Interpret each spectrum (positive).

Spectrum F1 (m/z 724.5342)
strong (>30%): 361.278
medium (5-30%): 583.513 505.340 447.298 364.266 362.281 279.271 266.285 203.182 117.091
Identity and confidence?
Main product ions: 583.513 C39H67O3+, 279.271 C19H35O+, 266.285 C18H36N+, 117.091 C6H13O2+. [M+H]+ of PE O-36:5, C41H74NO7P. Confidence 0.91. tR 9.2 min.

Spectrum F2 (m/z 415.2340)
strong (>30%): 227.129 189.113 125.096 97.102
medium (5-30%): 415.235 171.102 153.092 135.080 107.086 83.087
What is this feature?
Ion formula C21H35O8+; adduct and structure open. Confidence 0.96. tR 4.9 min.

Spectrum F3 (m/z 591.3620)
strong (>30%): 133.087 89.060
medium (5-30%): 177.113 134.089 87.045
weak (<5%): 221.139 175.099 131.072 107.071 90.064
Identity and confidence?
[M+H]+ of HO-PEG13-OH (C26H54O14); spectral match. OCCOCCOCCOCCOCCOCCOCCOCCOCCOCCOCCOCCOCCO. tR 3.4 min.

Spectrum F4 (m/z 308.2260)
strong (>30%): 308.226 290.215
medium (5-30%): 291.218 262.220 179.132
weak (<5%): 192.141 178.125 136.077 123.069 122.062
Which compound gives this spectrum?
Ion C18H30NO3+, likely [M+H]+ of C18H29NO3; structure open. Confidence 1.00. tR 4.2 min.

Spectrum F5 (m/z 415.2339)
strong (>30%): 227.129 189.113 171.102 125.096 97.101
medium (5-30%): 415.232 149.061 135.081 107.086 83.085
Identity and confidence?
Ion formula C21H35O8+; adduct and structure open. Confidence 0.94. tR 4.9 min.

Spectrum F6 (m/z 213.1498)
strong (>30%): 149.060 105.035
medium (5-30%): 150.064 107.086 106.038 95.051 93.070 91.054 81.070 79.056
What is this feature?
Ion formula C12H21O3+; adduct and structure open. Confidence 0.99. tR 4.7 min.

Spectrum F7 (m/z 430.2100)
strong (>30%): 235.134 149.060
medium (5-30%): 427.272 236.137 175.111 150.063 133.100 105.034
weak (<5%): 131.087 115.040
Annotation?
Fragment formulas: 235.134 C14H19O3+, 149.060 C9H9O2+. Ion C20H32NO9+, likely [M+NH4]+ of C20H28O9; structure open. Class: Benzene and substituted derivatives. Confidence 0.91. tR 4.8 min.

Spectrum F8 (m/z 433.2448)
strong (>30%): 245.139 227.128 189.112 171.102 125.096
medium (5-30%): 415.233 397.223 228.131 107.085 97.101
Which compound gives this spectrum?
Assigned ions: 245.139 C12H21O5+, 227.128 C12H19O4+, 189.112 C9H17O4+, 125.096 C8H13O+. Tentative composition C21H37O9+. tR 4.9 min.

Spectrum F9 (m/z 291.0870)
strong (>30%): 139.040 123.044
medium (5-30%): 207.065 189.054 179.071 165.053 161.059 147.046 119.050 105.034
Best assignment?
Level 2: epicatechin | C15H14O6 | [M+H]+ | Oc1cc(O)c2c(c1)OC(c1ccc(O)c(O)c1)C(O)C2 The isomer 3`,4,4`,5,7-Pentahydroxyflavan (Oc1cc(O)c2c(c1)OC(c1ccc(O)c(O)c1)CC2O) fits about as well. Class: Phenylpropanoids and polyketides / Flavonoids. tR 1.4 min.

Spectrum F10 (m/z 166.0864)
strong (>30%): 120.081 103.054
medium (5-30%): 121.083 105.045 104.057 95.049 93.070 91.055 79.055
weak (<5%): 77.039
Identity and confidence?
Neutral formula C9H11NO2 ([M+H]+); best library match Phenylalanine, SMILES NC(Cc1ccccc1)C(=O)O. Belongs to Organic acids and derivatives > Carboxylic acids and derivatives. tR 0.5 min.

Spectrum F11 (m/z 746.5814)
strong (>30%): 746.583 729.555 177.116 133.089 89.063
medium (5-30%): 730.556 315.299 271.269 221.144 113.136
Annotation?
No confident match or formula. tR 7.2 min.

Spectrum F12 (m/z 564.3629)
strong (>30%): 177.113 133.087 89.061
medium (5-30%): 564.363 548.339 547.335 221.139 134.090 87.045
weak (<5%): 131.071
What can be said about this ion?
Main product ions: 133.087 C6H13O3+, 89.061 C4H9O2+. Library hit: dodecaethylene glycol; C24H50O13; [M+NH4]+; OCCOCCOCCOCCOCCOCCOCCOCCOCCOCCOCCOCCO. tR 3.3 min.

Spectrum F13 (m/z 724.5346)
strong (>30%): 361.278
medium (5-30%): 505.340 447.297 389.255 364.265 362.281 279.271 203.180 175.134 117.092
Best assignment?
Ion formula C41H75NO7P+; adduct and structure open. Class: Glycerophospholipids. Confidence 0.97. tR 9.2 min.

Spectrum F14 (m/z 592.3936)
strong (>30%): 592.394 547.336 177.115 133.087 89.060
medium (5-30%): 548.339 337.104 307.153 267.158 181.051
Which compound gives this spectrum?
Ion formula C26H58NO13+; adduct and structure open. Class: Organooxygen compounds. Confidence 0.92. tR 3.3 min.

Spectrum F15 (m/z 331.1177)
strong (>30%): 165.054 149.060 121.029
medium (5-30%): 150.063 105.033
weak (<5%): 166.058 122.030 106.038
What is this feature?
Ion C18H19O6+, likely [M+H]+ of C18H18O6; structure open. Class: Benzene and substituted derivatives. Confidence 0.96. tR 5.2 min.
Structure candidates for C18H18O6 [M+H]+, most likely first: O=C(OCCOCCOC(=O)c1ccc(O)cc1)c1ccccc1 (in silico), p=15%; O=C(OCCOCCOC(=O)c1ccccc1O)c1ccccc1 (in silico), p=3%; none of these, p=82%

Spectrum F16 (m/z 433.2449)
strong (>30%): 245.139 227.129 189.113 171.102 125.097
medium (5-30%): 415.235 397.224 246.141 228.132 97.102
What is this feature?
Tentative composition C21H37O9+. tR 4.8 min.

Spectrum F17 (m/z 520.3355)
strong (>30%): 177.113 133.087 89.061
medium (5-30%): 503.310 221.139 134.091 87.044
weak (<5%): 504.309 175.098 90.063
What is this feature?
Main product ions: 503.310 C22H47O12+, 177.113 C8H17O4+, 133.087 C6H13O3+, 89.061 C4H9O2+. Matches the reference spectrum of undecaethylene glycol. Formula C22H46O12, ion [M+NH4]+, structure OCCOCCOCCOCCOCCOCCOCCOCCOCCOCCOCCO. tR 3.2 min.

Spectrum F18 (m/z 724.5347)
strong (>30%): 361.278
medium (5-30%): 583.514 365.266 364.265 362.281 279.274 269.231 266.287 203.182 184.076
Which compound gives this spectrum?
Ion formula C41H75NO7P+; adduct and structure open. Class: Glycerophospholipids. Confidence 1.00. tR 9.1 min.

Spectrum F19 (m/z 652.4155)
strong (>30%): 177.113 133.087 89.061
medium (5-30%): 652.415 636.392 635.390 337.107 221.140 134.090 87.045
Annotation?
Tentative: HO-PEG14-OH (C28H58O15, [M+NH4]+), OCCOCCOCCOCCOCCOCCOCCOCCOCCOCCOCCOCCOCCOCCO, or a close isomer. tR 3.5 min.

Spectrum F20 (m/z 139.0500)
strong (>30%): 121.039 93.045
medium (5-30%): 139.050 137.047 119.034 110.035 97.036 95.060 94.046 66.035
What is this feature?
[M+H]+ of Urocanic acid (C6H6N2O2); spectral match. O=C(O)C=Cc1c[nH]cn1. Compound class: Organoheterocyclic compounds / Azoles. tR 0.3 min.

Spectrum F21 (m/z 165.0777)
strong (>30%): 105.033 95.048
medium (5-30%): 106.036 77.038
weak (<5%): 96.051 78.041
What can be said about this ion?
Precursor ion composition C7H9N4O+; no structure assigned. tR 6.8 min.

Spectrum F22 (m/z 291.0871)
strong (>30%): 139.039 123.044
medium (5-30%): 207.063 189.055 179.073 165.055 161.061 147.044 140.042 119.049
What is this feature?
Neutral formula C15H14O6 ([M+H]+); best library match epicatechin, SMILES Oc1cc(O)c2c(c1)OC(c1ccc(O)c(O)c1)C(O)C2. The isomer 3`,4,4`,5,7-Pentahydroxyflavan (Oc1cc(O)c2c(c1)OC(c1ccc(O)c(O)c1)CC2O) fits about as well. tR 1.6 min.

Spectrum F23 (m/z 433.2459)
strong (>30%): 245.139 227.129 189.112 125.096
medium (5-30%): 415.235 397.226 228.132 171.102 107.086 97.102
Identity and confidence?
Tentative composition C21H37O9+. tR 4.9 min.

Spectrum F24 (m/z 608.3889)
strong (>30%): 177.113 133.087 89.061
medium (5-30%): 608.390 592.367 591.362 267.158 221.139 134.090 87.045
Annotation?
C26H54O14, [M+NH4]+: HO-PEG13-OH or an isomer (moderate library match). OCCOCCOCCOCCOCCOCCOCCOCCOCCOCCOCCOCCOCCO. tR 3.4 min.

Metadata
Organism or sample type: Homo sapiens
MS platform: maXis
Preparation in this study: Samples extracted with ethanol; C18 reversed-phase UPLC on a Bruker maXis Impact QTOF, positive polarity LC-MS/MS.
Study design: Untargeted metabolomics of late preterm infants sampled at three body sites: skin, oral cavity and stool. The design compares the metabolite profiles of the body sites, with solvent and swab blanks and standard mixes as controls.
Material: oral cavity swab
Method: C18 RP-UPLC maXis Impact positive mode
Clinical group: healthy late preterm infant
Tags: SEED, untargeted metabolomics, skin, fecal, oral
